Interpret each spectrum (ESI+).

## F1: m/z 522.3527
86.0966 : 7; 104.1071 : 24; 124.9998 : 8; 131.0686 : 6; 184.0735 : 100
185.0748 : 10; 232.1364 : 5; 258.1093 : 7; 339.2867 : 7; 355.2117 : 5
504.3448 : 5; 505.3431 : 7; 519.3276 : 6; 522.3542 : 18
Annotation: Level 3: LPC 18:1 | C26H52NO7P | [M+H]+. RT = 404 s.
Assigned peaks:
  86.0966 C5H12N+
  104.1071 C5H14NO+
  124.9998 C2H6O4P+
  184.0735 C5H15NO4P+
  258.1093 C8H21NO6P+
  504.3448 C26H51NO6P+ loss of H2O
  522.3542 precursor

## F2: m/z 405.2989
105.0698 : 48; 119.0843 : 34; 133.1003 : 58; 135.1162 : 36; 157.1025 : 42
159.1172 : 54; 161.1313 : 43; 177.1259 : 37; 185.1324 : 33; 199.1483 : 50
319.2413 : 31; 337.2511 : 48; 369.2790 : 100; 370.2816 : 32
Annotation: The ion is C25H41O4+. Class: Steroids and steroid derivatives. Estimated probability 1.00. RT = 391 s.
Assigned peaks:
  105.0698 C8H9+
  133.1003 C10H13+
  135.1162 C10H15+
  159.1172 C12H15+
  161.1313 C12H17+
  185.1324 C14H17+
  199.1483 C15H19+
  319.2413 C24H31+ loss of CH10O4
  337.2511 C24H33O+ loss of CH8O3
  369.2790 C25H37O2+ loss of 2 H2O

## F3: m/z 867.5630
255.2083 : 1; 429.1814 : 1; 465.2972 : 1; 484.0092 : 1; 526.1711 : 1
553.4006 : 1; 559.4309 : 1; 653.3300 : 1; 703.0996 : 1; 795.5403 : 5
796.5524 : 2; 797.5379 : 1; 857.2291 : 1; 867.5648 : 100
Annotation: No confident match or formula. RT = 406 s

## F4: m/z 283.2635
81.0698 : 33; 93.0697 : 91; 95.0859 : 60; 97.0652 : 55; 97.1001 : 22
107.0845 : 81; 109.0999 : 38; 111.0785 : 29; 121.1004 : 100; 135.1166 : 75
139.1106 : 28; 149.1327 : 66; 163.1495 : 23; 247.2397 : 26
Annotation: The ion is C18H35O2+. Class: Fatty Acyls. Estimated probability 1.00. RT = 432 s.
Assigned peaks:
  81.0698 C6H9+
  93.0697 C7H9+
  95.0859 C7H11+
  97.0652 C6H9O+
  97.1001 C7H13+
  107.0845 C8H11+
  121.1004 C9H13+
  135.1166 C10H15+
  139.1106 C9H15O+
  149.1327 C11H17+

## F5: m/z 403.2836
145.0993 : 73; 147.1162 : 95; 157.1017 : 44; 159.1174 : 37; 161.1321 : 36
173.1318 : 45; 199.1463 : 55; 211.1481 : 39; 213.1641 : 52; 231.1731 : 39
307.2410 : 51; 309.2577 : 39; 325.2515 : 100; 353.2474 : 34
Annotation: The ion is C25H39O4+. Class: Steroids and steroid derivatives. Estimated probability 0.97. RT = 407 s.
Assigned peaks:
  147.1162 C11H15+
  157.1017 C12H13+
  159.1174 C12H15+
  161.1321 C12H17+
  173.1318 C13H17+
  211.1481 C16H19+
  213.1641 C16H21+
  231.1731 C16H23O+
  307.2410 C23H31+ loss of C2H8O4
  309.2577 C23H33+ loss of C2H6O4
  325.2515 C23H33O+ loss of C2H6O3
  353.2474 C24H33O2+ loss of CH6O2

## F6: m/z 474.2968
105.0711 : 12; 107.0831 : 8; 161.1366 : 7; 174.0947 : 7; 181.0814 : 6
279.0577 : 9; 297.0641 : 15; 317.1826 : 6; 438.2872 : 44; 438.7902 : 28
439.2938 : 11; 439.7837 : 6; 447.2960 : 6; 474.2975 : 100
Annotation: Unassigned. RT = 422 s

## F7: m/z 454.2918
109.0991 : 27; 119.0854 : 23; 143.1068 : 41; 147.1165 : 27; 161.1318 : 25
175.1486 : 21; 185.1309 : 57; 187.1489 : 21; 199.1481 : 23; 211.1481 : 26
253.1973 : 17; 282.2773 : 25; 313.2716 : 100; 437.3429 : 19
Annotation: LPE 16:0, C21H44NO7P, [M+H]+; lysophosphatidylethanolamine by its class-specific fragments. RT = 390 s.
Assigned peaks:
  119.0854 C9H11+
  143.1068 C8H15O2+
  147.1165 C11H15+
  161.1318 C12H17+
  175.1486 C13H19+
  187.1489 C14H19+
  199.1481 C15H19+
  211.1481 C16H19+
  282.2773 C18H36NO+
  313.2716 C19H37O3+

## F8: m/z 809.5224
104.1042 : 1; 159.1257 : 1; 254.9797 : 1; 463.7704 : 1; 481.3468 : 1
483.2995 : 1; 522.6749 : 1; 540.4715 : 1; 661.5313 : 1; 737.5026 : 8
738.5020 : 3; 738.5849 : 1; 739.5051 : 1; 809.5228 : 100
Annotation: Unassigned. RT = 392 s

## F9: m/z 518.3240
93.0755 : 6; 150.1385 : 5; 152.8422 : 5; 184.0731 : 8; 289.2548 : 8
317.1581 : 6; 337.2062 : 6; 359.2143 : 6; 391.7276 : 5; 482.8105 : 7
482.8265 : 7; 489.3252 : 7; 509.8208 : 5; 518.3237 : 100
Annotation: Level 3: LPC 18:3 | C26H48NO7P | [M+H]+. RT = 423 s.
Assigned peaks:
  184.0731 C5H15NO4P+
  518.3237 precursor

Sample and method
Sample origin: Mus musculus
Instrument: maXis
Time: day after treatment: d11
Treatment: 6SL in drinking water
Treatment stage: Post-treatment
Method: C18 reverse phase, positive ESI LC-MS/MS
Material: feces
Repository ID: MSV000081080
